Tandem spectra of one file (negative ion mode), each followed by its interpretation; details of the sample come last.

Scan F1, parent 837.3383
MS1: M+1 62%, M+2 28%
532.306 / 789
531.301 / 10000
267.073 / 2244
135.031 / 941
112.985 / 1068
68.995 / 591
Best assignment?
Unknown. RT = 1.2 min

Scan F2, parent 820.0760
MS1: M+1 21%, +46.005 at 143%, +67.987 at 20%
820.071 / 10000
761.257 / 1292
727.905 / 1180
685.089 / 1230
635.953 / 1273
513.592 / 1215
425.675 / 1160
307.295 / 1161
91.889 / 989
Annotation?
Not annotated. RT = 1.5 min

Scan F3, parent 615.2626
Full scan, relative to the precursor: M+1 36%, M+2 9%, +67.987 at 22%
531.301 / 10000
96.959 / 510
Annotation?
No annotation. RT = 1.2 min

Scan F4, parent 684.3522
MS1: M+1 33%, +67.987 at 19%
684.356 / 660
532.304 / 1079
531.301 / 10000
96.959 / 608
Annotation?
Best formula C35H52FN7O2S2 as [M-H]-; not identified further. RT = 1.2 min.
Assigned peaks: m/z 96.959 CH2FS2- | m/z 684.356 precursor

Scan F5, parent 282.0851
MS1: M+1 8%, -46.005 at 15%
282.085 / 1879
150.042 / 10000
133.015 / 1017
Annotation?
Ion formula C10H12N5O5-; adduct and structure open. Class: Purine nucleosides. RT = 1.2 min.
Assigned peaks: m/z 133.015 C4H5O5- (loss of C6H7N5) | m/z 150.042 C4H8NO5- (loss of C6H4N4) | m/z 282.085 precursor

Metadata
Species: Danio rerio
Mass spectrometer: Thermo Q Exactive HF-X Orbitrap
Sample: method: reversed phase C18, positive/negative switching, lipidomics; time: 4 weeks; genotype: wild type; material: muscle; chromatography: Reversed phase; ACQUITY UPLC BEH C18 (100 x 2.1mm,1.7um)
Study: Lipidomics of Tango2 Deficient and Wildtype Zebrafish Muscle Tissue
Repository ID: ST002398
